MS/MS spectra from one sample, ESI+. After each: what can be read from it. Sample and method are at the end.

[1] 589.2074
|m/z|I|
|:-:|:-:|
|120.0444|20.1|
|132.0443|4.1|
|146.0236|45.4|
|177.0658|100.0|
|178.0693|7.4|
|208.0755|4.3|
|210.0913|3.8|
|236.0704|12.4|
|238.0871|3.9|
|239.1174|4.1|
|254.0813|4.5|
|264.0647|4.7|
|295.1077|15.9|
The ion is C34H29N4O6+. Observed at 209 s.
Chance of each structure for C17H14N2O3 [2M+H]+: cyclopenin, CN1C(=O)c2ccccc2N=C(O)C12OC2c1ccccc1 (0.30) | not listed (0.70)
Peak formulas, by exact mass: 120.0444 C7H6NO+ | 132.0443 C8H6NO+ | 177.0658 C9H9N2O2+ | 208.0755 C14H10NO+ | 236.0704 C15H10NO2+ | 239.1174 C15H15N2O+ | 254.0813 C15H12NO3+ | 264.0647 C16H10NO3+ | 295.1077 C17H15N2O3+

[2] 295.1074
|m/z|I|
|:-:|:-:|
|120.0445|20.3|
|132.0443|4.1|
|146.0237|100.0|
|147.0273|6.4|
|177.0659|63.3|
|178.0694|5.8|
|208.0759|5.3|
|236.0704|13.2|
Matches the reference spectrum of cyclopenin. Formula C17H14N2O3, ion [M+H]+, structure CN1C(=O)c2ccccc2NC(=O)C12OC2c1ccccc1. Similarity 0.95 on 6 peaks. Observed at 219 s.
Peak formulas, by exact mass: 120.0445 C7H6NO+ | 132.0443 C8H6NO+ | 177.0659 C9H9N2O2+ | 208.0759 C14H10NO+ (loss of C3H5NO2) | 236.0704 C15H10NO2+ (loss of C2H5NO)

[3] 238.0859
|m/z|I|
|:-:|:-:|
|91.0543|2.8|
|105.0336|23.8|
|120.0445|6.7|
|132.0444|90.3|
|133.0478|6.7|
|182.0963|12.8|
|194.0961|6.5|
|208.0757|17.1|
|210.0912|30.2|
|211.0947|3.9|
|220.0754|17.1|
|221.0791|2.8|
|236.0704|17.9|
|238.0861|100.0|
The ion is C15H12NO2+. Observed at 219 s.
Peak formulas, by exact mass: 105.0336 C7H5O+ | 120.0445 C7H6NO+ | 132.0444 C8H6NO+ | 182.0963 C13H12N+ (loss of C2O2) | 194.0961 C14H12N+ (loss of CO2) | 208.0757 C14H10NO+ (loss of CH2O) | 210.0912 C14H12NO+ (loss of CO) | 220.0754 C15H10NO+ (loss of H2O) | 238.0861 C15H12NO2+ precursor

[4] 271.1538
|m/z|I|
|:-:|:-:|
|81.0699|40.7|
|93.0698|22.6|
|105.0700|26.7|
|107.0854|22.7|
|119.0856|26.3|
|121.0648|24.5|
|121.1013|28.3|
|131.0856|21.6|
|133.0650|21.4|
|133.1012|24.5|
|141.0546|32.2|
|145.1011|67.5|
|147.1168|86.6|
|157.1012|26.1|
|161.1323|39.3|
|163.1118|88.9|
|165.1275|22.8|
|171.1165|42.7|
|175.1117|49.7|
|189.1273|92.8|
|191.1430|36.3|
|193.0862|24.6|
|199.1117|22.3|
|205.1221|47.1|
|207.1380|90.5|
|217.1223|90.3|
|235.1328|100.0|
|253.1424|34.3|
The ion is C14H23O5+. Observed at 219 s.
Peak formulas, by exact mass: 81.0699 C6H9+ | 93.0698 C7H9+ | 105.0700 C8H9+ | 107.0854 C8H11+ | 119.0856 C9H11+ | 121.0648 C8H9O+ | 121.1013 C9H13+ | 131.0856 C10H11+ | 133.0650 C9H9O+ | 133.1012 C10H13+ | 141.0546 C7H9O3+ | 145.1011 C11H13+ | 147.1168 C11H15+ | 157.1012 C12H13+ | 161.1323 C12H17+ | 163.1118 C11H15O+ | 165.1275 C11H17O+ | 171.1165 C13H15+ | 175.1117 C12H15O+ (loss of C2H8O4) | 189.1273 C13H17O+ (loss of CH6O4) | 191.1430 C13H19O+ (loss of CH4O4) | 193.0862 C11H13O3+ (loss of C3H10O2) | 199.1117 C14H15O+ (loss of H8O4) | 205.1221 C13H17O2+ (loss of CH6O3) | 207.1380 C13H19O2+ (loss of CH2O2 + H2O) | 217.1223 C14H17O2+ (loss of 3 H2O) | 235.1328 C14H19O3+ (loss of 2 H2O)

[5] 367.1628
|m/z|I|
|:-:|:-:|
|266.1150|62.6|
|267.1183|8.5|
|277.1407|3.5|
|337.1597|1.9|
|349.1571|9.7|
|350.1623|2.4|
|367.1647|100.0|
Unassigned. Observed at 231 s.

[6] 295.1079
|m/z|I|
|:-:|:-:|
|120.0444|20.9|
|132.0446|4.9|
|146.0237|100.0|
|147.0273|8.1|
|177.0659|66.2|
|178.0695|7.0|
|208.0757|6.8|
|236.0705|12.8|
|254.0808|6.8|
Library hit: cyclopenin; C17H14N2O3; [M+H]+; C12(OC1c1ccccc1)C(=O)Nc1ccccc1C(=O)N2C. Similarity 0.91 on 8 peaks. Observed at 246 s.
Peak formulas, by exact mass: 120.0444 C7H6NO+ | 132.0446 C8H6NO+ | 177.0659 C9H9N2O2+ | 208.0757 C14H10NO+ (loss of C3H5NO2) | 236.0705 C15H10NO2+ (loss of C2H5NO)

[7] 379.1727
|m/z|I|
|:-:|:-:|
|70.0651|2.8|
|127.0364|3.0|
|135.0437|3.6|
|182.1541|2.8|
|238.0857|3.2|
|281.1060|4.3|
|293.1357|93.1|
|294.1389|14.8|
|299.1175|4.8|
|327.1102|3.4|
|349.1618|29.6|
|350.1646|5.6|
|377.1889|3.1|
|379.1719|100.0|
No annotation. Observed at 252 s.

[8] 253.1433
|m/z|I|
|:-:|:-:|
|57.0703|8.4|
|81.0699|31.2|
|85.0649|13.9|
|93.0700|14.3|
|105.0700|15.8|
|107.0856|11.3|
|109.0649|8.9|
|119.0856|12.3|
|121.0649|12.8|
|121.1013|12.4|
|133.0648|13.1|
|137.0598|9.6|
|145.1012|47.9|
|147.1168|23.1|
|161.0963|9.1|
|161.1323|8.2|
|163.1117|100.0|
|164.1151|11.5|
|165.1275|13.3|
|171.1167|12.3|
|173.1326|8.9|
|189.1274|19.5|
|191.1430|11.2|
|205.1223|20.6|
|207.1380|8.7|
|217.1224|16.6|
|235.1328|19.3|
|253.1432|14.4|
The ion is C14H21O4+. Observed at 271 s.
Peak formulas, by exact mass: 57.0703 C4H9+ | 81.0699 C6H9+ | 85.0649 C5H9O+ | 93.0700 C7H9+ | 105.0700 C8H9+ | 107.0856 C8H11+ | 109.0649 C7H9O+ | 119.0856 C9H11+ | 121.0649 C8H9O+ | 121.1013 C9H13+ | 133.0648 C9H9O+ | 137.0598 C8H9O2+ | 145.1012 C11H13+ | 147.1168 C11H15+ | 161.0963 C11H13O+ (loss of C3H8O3) | 161.1323 C12H17+ (loss of C2H4O4) | 163.1117 C11H15O+ (loss of C3H6O3) | 165.1275 C11H17O+ (loss of C3H4O3) | 171.1167 C13H15+ (loss of CH6O4) | 173.1326 C13H17+ (loss of CH4O4) | 189.1274 C13H17O+ (loss of CH2O2 + H2O) | 191.1430 C13H19O+ (loss of CH2O3) | 205.1223 C13H17O2+ (loss of CH4O2) | 207.1380 C13H19O2+ (loss of CH2O2) | 217.1224 C14H17O2+ (loss of 2 H2O) | 235.1328 C14H19O3+ (loss of H2O) | 253.1432 C14H21O4+ precursor

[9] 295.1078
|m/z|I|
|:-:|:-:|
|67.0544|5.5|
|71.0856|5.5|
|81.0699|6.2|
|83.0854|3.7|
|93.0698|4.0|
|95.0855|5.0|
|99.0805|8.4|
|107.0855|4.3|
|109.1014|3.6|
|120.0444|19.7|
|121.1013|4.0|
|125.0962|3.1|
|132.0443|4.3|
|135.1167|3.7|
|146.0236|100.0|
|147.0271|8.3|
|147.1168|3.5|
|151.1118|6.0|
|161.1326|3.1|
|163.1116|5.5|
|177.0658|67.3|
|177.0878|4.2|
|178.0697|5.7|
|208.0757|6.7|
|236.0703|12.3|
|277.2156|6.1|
Formula C17H14N2O3, ion [M+H]+. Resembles cyclopenin (CN1C(=O)c2ccccc2NC(=O)C12OC2c1ccccc1) but not peak for peak; possibly an isomer. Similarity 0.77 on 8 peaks. Observed at 279 s.
Peak formulas, by exact mass: 120.0444 C7H6NO+ | 132.0443 C8H6NO+ | 177.0658 C9H9N2O2+ | 208.0757 C14H10NO+ (loss of C3H5NO2) | 236.0703 C15H10NO2+ (loss of C2H5NO)

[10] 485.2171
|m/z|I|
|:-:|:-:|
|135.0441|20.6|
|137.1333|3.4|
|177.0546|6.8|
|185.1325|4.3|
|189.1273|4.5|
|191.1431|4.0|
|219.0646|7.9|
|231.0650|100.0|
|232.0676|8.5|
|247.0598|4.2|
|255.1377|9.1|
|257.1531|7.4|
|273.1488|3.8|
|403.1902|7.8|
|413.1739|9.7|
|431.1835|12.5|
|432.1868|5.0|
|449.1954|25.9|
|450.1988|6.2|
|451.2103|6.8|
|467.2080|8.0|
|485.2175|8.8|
The ion is C27H33O8+. Observed at 281 s.
Peak formulas, by exact mass: 135.0441 C8H7O2+ | 177.0546 C10H9O3+ | 185.1325 C14H17+ | 189.1273 C13H17O+ | 219.0646 C12H11O4+ | 231.0650 C13H11O4+ | 247.0598 C13H11O5+ | 255.1377 C17H19O2+ | 257.1531 C17H21O2+ | 403.1902 C26H27O4+ (loss of CH6O4) | 413.1739 C27H25O4+ (loss of H8O4) | 449.1954 C27H29O6+ (loss of 2 H2O) | 467.2080 C27H31O7+ (loss of H2O) | 485.2175 C27H33O8+ precursor

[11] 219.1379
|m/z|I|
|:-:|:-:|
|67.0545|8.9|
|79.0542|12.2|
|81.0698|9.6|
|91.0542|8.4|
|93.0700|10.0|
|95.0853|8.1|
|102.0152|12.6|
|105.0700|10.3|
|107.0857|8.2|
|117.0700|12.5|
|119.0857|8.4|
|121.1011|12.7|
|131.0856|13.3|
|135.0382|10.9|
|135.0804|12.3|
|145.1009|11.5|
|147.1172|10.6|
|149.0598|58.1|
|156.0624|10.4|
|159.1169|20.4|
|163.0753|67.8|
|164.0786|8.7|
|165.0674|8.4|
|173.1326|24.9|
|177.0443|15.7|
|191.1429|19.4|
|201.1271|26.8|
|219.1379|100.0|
The ion is C14H19O2+. Observed at 286 s.
Peak formulas, by exact mass: 67.0545 C5H7+ | 79.0542 C6H7+ | 81.0698 C6H9+ | 91.0542 C7H7+ | 93.0700 C7H9+ | 95.0853 C7H11+ | 105.0700 C8H9+ | 107.0857 C8H11+ | 117.0700 C9H9+ | 119.0857 C9H11+ | 121.1011 C9H13+ (loss of C5H6O2) | 131.0856 C10H11+ (loss of C4H8O2) | 135.0804 C9H11O+ (loss of C5H8O) | 145.1009 C11H13+ (loss of C3H6O2) | 147.1172 C11H15+ (loss of C3H4O2) | 149.0598 C9H9O2+ (loss of C5H10) | 159.1169 C12H15+ (loss of C2H4O2) | 163.0753 C10H11O2+ (loss of C4H8) | 173.1326 C13H17+ (loss of CH2O2) | 191.1429 C13H19O+ (loss of CO) | 201.1271 C14H17O+ (loss of H2O) | 219.1379 C14H19O2+ precursor

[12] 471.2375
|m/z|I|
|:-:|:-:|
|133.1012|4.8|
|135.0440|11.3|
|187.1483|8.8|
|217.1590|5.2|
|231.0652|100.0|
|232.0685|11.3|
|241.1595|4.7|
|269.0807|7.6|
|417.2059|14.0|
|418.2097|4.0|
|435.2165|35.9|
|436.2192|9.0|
Likely formula C27H34O7 ([M+H]+, ion C27H35O7+). Observed at 314 s.
Chance of each structure for C27H34O7 [M+H]+: Arigsugacin I, COc1ccc(-c2cc3c(c(=O)o2)CC2(O)C(C)(CCC4(O)C(C)(C)C(O)CCC24C)O3)cc1 (0.06) | COc1ccc(-c2cc3c(c(=O)o2)C(O)C2C(C)(CCC4(O)C(C)(C)C(O)CCC24C)O3)cc1 (in silico) (0.04) | not listed (0.90)
Peak formulas, by exact mass: 133.1012 C10H13+ | 135.0440 C8H7O2+ | 187.1483 C14H19+ | 217.1590 C15H21O+ | 231.0652 C13H11O4+ | 241.1595 C17H21O+ | 269.0807 C16H13O4+ | 417.2059 C27H29O4+ (loss of 3 H2O) | 435.2165 C27H31O5+ (loss of 2 H2O)

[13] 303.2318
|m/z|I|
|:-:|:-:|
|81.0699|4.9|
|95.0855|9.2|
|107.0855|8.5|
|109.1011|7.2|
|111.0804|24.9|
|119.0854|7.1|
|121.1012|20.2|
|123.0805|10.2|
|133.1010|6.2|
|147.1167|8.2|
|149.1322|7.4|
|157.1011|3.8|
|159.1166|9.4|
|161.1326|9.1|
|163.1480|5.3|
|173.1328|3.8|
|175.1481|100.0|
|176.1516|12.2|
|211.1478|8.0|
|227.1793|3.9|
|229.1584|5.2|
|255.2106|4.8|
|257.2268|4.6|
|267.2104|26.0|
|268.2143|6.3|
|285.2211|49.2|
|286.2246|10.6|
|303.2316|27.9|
The ion is C20H31O2+. Observed at 321 s.
Peak formulas, by exact mass: 81.0699 C6H9+ | 95.0855 C7H11+ | 107.0855 C8H11+ | 109.1011 C8H13+ | 111.0804 C7H11O+ | 119.0854 C9H11+ | 121.1012 C9H13+ | 123.0805 C8H11O+ | 133.1010 C10H13+ | 147.1167 C11H15+ | 149.1322 C11H17+ | 159.1166 C12H15+ | 161.1326 C12H17+ | 163.1480 C12H19+ | 175.1481 C13H19+ | 229.1584 C16H21O+ (loss of C4H10O) | 255.2106 C19H27+ (loss of CH4O2) | 257.2268 C19H29+ (loss of CH2O2) | 267.2104 C20H27+ (loss of 2 H2O) | 285.2211 C20H29O+ (loss of H2O) | 303.2316 C20H31O2+ precursor

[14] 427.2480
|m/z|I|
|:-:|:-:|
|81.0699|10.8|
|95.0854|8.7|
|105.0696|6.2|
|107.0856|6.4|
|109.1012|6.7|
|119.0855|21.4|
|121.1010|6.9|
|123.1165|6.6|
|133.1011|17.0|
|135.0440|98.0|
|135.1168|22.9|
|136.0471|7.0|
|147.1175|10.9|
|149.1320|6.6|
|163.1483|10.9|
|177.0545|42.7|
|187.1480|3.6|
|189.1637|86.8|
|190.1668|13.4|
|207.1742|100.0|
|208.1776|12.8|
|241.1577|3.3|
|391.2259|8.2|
Ion formula probably C26H35O5+. Observed at 324 s.
Peak formulas, by exact mass: 81.0699 C6H9+ | 95.0854 C7H11+ | 105.0696 C8H9+ | 107.0856 C8H11+ | 109.1012 C8H13+ | 119.0855 C9H11+ | 121.1010 C9H13+ | 123.1165 C9H15+ | 133.1011 C10H13+ | 135.0440 C8H7O2+ | 135.1168 C10H15+ | 147.1175 C11H15+ | 149.1320 C11H17+ | 163.1483 C12H19+ | 177.0545 C10H9O3+ | 189.1637 C14H21+ | 207.1742 C14H23O+ | 391.2259 C26H31O3+ (loss of 2 H2O)

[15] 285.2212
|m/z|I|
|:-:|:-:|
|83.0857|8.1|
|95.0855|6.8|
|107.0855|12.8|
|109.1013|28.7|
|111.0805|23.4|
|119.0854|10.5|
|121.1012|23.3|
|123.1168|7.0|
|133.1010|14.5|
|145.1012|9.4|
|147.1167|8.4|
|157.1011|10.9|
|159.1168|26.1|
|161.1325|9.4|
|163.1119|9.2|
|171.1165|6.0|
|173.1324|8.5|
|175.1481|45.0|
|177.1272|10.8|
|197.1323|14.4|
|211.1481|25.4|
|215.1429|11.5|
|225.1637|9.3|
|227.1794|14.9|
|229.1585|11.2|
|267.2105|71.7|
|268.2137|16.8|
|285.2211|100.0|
The ion is C20H29O+. Observed at 324 s.
Peak formulas, by exact mass: 83.0857 C6H11+ | 95.0855 C7H11+ | 107.0855 C8H11+ | 109.1013 C8H13+ | 111.0805 C7H11O+ | 119.0854 C9H11+ | 121.1012 C9H13+ | 123.1168 C9H15+ | 133.1010 C10H13+ | 145.1012 C11H13+ | 147.1167 C11H15+ | 157.1011 C12H13+ | 159.1168 C12H15+ | 161.1325 C12H17+ | 163.1119 C11H15O+ | 171.1165 C13H15+ | 173.1324 C13H17+ | 175.1481 C13H19+ | 177.1272 C12H17O+ | 197.1323 C15H17+ (loss of C5H12O) | 211.1481 C16H19+ (loss of C4H10O) | 215.1429 C15H19O+ (loss of C5H10) | 225.1637 C17H21+ (loss of C3H8O) | 227.1794 C17H23+ (loss of C3H6O) | 229.1585 C16H21O+ (loss of C4H8) | 267.2105 C20H27+ (loss of H2O) | 285.2211 C20H29O+ precursor

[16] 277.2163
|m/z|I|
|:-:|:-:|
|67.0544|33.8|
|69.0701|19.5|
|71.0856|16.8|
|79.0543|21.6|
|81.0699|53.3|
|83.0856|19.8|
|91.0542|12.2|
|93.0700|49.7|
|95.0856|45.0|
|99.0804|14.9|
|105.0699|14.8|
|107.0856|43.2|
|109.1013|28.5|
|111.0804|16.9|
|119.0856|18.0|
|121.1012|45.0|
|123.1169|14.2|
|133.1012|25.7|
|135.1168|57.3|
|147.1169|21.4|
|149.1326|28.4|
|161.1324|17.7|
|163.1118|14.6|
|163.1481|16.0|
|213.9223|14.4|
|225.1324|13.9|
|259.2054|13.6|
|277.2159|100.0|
The ion is C18H29O2+. Observed at 324 s.
Peak formulas, by exact mass: 67.0544 C5H7+ | 69.0701 C5H9+ | 71.0856 C5H11+ | 79.0543 C6H7+ | 81.0699 C6H9+ | 83.0856 C6H11+ | 91.0542 C7H7+ | 93.0700 C7H9+ | 95.0856 C7H11+ | 99.0804 C6H11O+ | 105.0699 C8H9+ | 107.0856 C8H11+ | 109.1013 C8H13+ | 111.0804 C7H11O+ | 119.0856 C9H11+ | 121.1012 C9H13+ | 123.1169 C9H15+ | 133.1012 C10H13+ | 135.1168 C10H15+ | 147.1169 C11H15+ | 149.1326 C11H17+ | 161.1324 C12H17+ | 163.1118 C11H15O+ | 163.1481 C12H19+ | 259.2054 C18H27O+ (loss of H2O) | 277.2159 C18H29O2+ precursor

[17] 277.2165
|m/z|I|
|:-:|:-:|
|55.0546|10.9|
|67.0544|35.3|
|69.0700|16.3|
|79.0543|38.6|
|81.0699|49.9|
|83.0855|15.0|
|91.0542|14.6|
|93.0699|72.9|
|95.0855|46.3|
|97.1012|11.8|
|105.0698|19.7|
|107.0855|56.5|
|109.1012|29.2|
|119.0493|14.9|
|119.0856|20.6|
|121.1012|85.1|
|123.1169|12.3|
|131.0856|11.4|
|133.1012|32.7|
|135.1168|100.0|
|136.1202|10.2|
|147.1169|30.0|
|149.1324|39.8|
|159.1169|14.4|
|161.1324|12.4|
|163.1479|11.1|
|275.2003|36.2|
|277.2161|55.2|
The ion is C18H29O2+. Observed at 349 s.
Peak formulas, by exact mass: 55.0546 C4H7+ | 67.0544 C5H7+ | 69.0700 C5H9+ | 79.0543 C6H7+ | 81.0699 C6H9+ | 83.0855 C6H11+ | 91.0542 C7H7+ | 93.0699 C7H9+ | 95.0855 C7H11+ | 97.1012 C7H13+ | 105.0698 C8H9+ | 107.0855 C8H11+ | 109.1012 C8H13+ | 119.0493 C8H7O+ | 119.0856 C9H11+ | 121.1012 C9H13+ | 123.1169 C9H15+ | 131.0856 C10H11+ | 133.1012 C10H13+ | 135.1168 C10H15+ | 147.1169 C11H15+ | 149.1324 C11H17+ | 159.1169 C12H15+ | 161.1324 C12H17+ | 163.1479 C12H19+ | 277.2161 C18H29O2+ precursor

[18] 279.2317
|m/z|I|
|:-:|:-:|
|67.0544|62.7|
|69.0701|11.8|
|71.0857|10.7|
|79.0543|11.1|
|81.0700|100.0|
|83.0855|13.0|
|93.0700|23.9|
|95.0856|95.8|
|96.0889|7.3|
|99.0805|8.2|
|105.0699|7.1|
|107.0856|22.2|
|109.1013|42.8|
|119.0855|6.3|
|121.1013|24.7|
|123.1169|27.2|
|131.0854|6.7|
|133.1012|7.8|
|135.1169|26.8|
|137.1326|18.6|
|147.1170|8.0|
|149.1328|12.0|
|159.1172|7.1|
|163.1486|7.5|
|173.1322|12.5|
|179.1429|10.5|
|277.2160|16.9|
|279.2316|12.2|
The ion is C18H31O2+. Likely class: Fatty Acyls. Observed at 375 s.
Peak formulas, by exact mass: 67.0544 C5H7+ | 69.0701 C5H9+ | 71.0857 C5H11+ | 79.0543 C6H7+ | 81.0700 C6H9+ | 83.0855 C6H11+ | 93.0700 C7H9+ | 95.0856 C7H11+ | 99.0805 C6H11O+ | 105.0699 C8H9+ | 107.0856 C8H11+ | 109.1013 C8H13+ | 119.0855 C9H11+ | 121.1013 C9H13+ | 123.1169 C9H15+ | 131.0854 C10H11+ | 133.1012 C10H13+ | 135.1169 C10H15+ | 137.1326 C10H17+ | 147.1170 C11H15+ | 149.1328 C11H17+ | 163.1486 C12H19+ | 179.1429 C12H19O+ | 279.2316 C18H31O2+ precursor

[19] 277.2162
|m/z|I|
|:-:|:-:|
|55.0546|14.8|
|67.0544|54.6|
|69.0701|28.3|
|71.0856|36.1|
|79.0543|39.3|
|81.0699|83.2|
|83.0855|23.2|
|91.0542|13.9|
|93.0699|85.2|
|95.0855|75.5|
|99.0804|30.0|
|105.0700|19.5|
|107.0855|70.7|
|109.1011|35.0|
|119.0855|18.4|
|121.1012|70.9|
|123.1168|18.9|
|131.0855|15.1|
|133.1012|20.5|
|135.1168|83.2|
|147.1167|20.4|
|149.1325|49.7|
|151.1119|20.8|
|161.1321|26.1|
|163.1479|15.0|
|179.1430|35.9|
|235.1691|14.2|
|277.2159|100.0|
The ion is C18H29O2+. Observed at 377 s.
Peak formulas, by exact mass: 55.0546 C4H7+ | 67.0544 C5H7+ | 69.0701 C5H9+ | 71.0856 C5H11+ | 79.0543 C6H7+ | 81.0699 C6H9+ | 83.0855 C6H11+ | 91.0542 C7H7+ | 93.0699 C7H9+ | 95.0855 C7H11+ | 99.0804 C6H11O+ | 105.0700 C8H9+ | 107.0855 C8H11+ | 109.1011 C8H13+ | 119.0855 C9H11+ | 121.1012 C9H13+ | 123.1168 C9H15+ | 131.0855 C10H11+ | 133.1012 C10H13+ | 135.1168 C10H15+ | 147.1167 C11H15+ | 149.1325 C11H17+ | 151.1119 C10H15O+ | 161.1321 C12H17+ | 163.1479 C12H19+ | 179.1430 C12H19O+ (loss of C6H10O) | 235.1691 C15H23O2+ (loss of C3H6) | 277.2159 C18H29O2+ precursor

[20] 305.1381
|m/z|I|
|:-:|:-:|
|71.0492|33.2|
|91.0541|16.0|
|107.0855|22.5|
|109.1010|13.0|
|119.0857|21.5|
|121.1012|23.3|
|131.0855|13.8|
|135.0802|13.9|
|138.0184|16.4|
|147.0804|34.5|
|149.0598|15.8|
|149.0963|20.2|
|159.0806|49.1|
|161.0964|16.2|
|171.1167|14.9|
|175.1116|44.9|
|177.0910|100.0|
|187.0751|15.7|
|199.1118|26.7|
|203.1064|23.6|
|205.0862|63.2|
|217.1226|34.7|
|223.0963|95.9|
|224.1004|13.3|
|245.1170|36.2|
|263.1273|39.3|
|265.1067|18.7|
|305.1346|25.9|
Ion formula probably C17H21O5+. Observed at 380 s.
Peak formulas, by exact mass: 71.0492 C4H7O+ | 91.0541 C7H7+ | 107.0855 C8H11+ | 109.1010 C8H13+ | 119.0857 C9H11+ | 121.1012 C9H13+ | 131.0855 C10H11+ | 135.0802 C9H11O+ | 147.0804 C10H11O+ | 149.0598 C9H9O2+ | 149.0963 C10H13O+ | 159.0806 C11H11O+ | 161.0964 C11H13O+ | 171.1167 C13H15+ | 175.1116 C12H15O+ | 177.0910 C11H13O2+ | 187.0751 C12H11O2+ | 199.1118 C14H15O+ | 203.1064 C13H15O2+ | 205.0862 C12H13O3+ | 217.1226 C14H17O2+ (loss of C3H4O3) | 223.0963 C12H15O4+ (loss of C5H6O) | 245.1170 C15H17O3+ (loss of C2H4O2) | 263.1273 C15H19O4+ (loss of C2H2O) | 265.1067 C14H17O5+ (loss of C3H4)

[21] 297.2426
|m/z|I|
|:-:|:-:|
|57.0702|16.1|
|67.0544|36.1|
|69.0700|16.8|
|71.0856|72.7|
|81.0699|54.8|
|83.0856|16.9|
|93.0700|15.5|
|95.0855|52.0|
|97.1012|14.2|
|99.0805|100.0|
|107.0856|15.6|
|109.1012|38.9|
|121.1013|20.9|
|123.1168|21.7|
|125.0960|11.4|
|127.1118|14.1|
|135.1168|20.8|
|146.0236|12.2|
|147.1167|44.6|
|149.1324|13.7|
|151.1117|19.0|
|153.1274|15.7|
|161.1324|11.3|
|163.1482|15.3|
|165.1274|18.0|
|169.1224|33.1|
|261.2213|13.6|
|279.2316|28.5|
The ion is C18H33O3+. Observed at 397 s.
Peak formulas, by exact mass: 57.0702 C4H9+ | 67.0544 C5H7+ | 69.0700 C5H9+ | 71.0856 C5H11+ | 81.0699 C6H9+ | 83.0856 C6H11+ | 93.0700 C7H9+ | 95.0855 C7H11+ | 97.1012 C7H13+ | 99.0805 C6H11O+ | 107.0856 C8H11+ | 109.1012 C8H13+ | 121.1013 C9H13+ | 123.1168 C9H15+ | 125.0960 C8H13O+ | 127.1118 C8H15O+ | 135.1168 C10H15+ | 147.1167 C11H15+ | 149.1324 C11H17+ | 151.1117 C10H15O+ | 153.1274 C10H17O+ | 161.1324 C12H17+ | 163.1482 C12H19+ | 165.1274 C11H17O+ | 169.1224 C10H17O2+ | 261.2213 C18H29O+ (loss of 2 H2O) | 279.2316 C18H31O2+ (loss of H2O)

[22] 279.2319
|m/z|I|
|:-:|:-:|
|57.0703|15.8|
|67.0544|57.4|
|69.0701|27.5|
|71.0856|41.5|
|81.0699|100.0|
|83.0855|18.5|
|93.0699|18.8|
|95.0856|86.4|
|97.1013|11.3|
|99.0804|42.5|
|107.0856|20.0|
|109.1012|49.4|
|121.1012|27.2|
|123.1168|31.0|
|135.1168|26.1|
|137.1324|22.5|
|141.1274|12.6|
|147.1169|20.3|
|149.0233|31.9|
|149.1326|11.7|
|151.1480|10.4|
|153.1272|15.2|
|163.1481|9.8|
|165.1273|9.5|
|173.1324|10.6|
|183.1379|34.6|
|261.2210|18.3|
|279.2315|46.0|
The ion is C18H31O2+. Observed at 402 s.
Peak formulas, by exact mass: 57.0703 C4H9+ | 67.0544 C5H7+ | 69.0701 C5H9+ | 71.0856 C5H11+ | 81.0699 C6H9+ | 83.0855 C6H11+ | 93.0699 C7H9+ | 95.0856 C7H11+ | 97.1013 C7H13+ | 99.0804 C6H11O+ | 107.0856 C8H11+ | 109.1012 C8H13+ | 121.1012 C9H13+ | 123.1168 C9H15+ | 135.1168 C10H15+ | 137.1324 C10H17+ | 141.1274 C9H17O+ | 147.1169 C11H15+ | 149.1326 C11H17+ | 151.1480 C11H19+ | 153.1272 C10H17O+ | 163.1481 C12H19+ | 165.1273 C11H17O+ | 183.1379 C11H19O2+ (loss of C7H12) | 261.2210 C18H29O+ (loss of H2O) | 279.2315 C18H31O2+ precursor

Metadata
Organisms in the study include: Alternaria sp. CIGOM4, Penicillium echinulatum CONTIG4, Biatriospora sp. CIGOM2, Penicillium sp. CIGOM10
Instrument: Q Exactive Plus
Run details: material: rice culture organic extract
Data set: CIGOM SELECTED 15 g 20210726 MASSIVE
Keywords: marine fungi, deep-sea sediments, metabolomics
Repository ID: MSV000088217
